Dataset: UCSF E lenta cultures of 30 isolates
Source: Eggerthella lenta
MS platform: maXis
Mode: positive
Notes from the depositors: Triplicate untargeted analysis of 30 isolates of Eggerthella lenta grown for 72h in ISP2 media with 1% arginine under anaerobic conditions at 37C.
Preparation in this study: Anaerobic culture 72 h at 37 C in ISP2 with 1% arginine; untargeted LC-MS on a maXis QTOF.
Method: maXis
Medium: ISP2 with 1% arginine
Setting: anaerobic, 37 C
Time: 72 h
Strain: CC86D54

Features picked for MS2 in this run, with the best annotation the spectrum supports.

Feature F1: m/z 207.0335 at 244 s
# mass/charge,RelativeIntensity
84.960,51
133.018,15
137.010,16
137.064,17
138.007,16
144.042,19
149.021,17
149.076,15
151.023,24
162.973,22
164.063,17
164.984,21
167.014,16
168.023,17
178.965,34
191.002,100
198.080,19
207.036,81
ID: No annotation.

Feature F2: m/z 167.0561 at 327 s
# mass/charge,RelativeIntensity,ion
75.028,3,
115.006,3,
133.014,33,C5H9S2+ (loss of CH6O)
134.015,5,
149.046,93,C6H13S2+ (loss of H2O)
150.047,11,
151.026,37,C5H11OS2+ (loss of CH4)
152.025,3,
167.057,100,C6H15OS2+ (precursor)
ID: Composition C6H15OS2+; not identified further. Another ion of the same compound would help confirm this. Estimated probability 0.94.

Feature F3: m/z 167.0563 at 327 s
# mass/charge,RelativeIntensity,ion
75.023,2,
83.047,4,
84.960,8,
103.048,3,
115.004,4,
120.082,5,
133.012,24,
134.013,6,
148.881,2,
149.045,100,C6H13S2+ (loss of H2O)
149.106,3,
150.045,18,
151.025,42,C5H11OS2+ (loss of CH4)
151.049,3,
167.057,94,C6H15OS2+ (precursor)
ID: Composition C6H15OS2+; not identified further. Another ion of the same compound would help confirm this. Estimated probability 0.92.

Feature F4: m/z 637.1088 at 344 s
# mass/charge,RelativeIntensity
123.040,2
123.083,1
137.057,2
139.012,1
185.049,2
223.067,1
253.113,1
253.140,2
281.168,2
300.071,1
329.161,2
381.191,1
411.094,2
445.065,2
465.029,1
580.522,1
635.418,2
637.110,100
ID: Not annotated.

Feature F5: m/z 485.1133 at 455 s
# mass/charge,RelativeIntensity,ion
82.900,13,
87.064,10,
97.066,14,
115.075,11,C6H11O2+
125.056,10,
129.093,10,
137.096,21,C9H13O+
138.135,13,
207.034,26,
223.064,12,
229.232,12,
256.270,10,
311.161,11,C21H21F2+
314.050,10,
325.144,13,
483.261,23,
483.301,17,
485.114,100,C23H21F3N2NaO3S+ (precursor)
ID: Composition C23H21F3N2NaO3S+; not identified further. Another ion of the same compound would help confirm this. Estimated probability 0.97.

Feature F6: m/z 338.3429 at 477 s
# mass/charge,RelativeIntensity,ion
81.070,6,C6H9+
83.087,20,
95.087,10,C7H11+
97.102,10,C7H13+
109.102,12,C8H13+
111.082,7,
111.118,9,C8H15+
114.093,8,
121.103,7,
128.108,11,C7H14NO+
135.117,12,C10H15+
142.123,10,C8H16NO+
149.132,6,C11H17+
163.146,9,
303.308,17,
321.316,40,C22H41O+ (loss of NH3)
322.320,10,
338.342,100,C22H44NO+ (precursor)
ID: C22H44NO+; most likely C22H43NO as [M+H]+. No structure assigned. Estimated probability 0.96.

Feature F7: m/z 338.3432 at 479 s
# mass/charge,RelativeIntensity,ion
81.071,8,C6H9+
83.086,11,C6H11+
95.085,14,C7H11+
97.067,12,
97.101,10,C7H13+
107.086,6,C8H11+
109.103,11,
111.081,7,C7H11O+
111.117,13,C8H15+
121.102,6,C9H13+
123.116,7,
135.120,6,
153.128,6,C10H17O+
209.076,6,
296.291,6,
303.311,14,
321.316,32,C22H41O+ (loss of NH3)
338.344,100,C22H44NO+ (precursor)
ID: C22H44NO+; most likely C22H43NO as [M+H]+. No structure assigned. Estimated probability 0.96.

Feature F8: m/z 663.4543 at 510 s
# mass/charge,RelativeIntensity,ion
123.081,7,
147.118,9,
251.046,21,
307.112,7,
327.079,52,C18H16O4P+
328.083,7,
383.141,71,C22H24O4P+
384.145,24,
439.206,95,C26H32O4P+
440.208,28,
495.267,100,C30H40O4P+
496.268,33,
551.335,40,
552.333,22,
607.391,77,C38H56O4P+ (loss of C4H8)
608.392,41,
660.523,9,
663.454,91,C42H64O4P+ (precursor)
ID: C42H63O4P, [M+H]+: Tris(2,4-di-tert-butylphenyl)phosphate or an isomer (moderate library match). CC(C)(C)c1ccc(OP(=O)(Oc2ccc(C(C)(C)C)cc2C(C)(C)C)Oc2ccc(C(C)(C)C)cc2C(C)(C)C)c(C(C)(C)C)c1

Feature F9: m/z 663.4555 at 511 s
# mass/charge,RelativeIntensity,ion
97.066,10,
123.040,8,
147.116,7,
251.051,18,
327.077,76,C18H16O4P+
328.080,19,
383.143,45,C22H24O4P+
384.143,10,
439.203,100,C26H32O4P+
440.210,25,C26H33O4P+•
495.268,85,C30H40O4P+
496.278,12,
497.273,5,
551.328,33,C34H48O4P+
552.335,13,
607.393,81,C38H56O4P+ (loss of C4H8)
608.399,34,
663.453,77,C42H64O4P+ (precursor)
ID: Tentative: Tris(2,4-di-tert-butylphenyl)phosphate (C42H63O4P, [M+H]+), CC(C)(C)c1cc(C(C)(C)C)ccc1OP(=O)(Oc1ccc(C(C)(C)C)cc1C(C)(C)C)Oc1ccc(C(C)(C)C)cc1C(C)(C)C, or a close isomer.
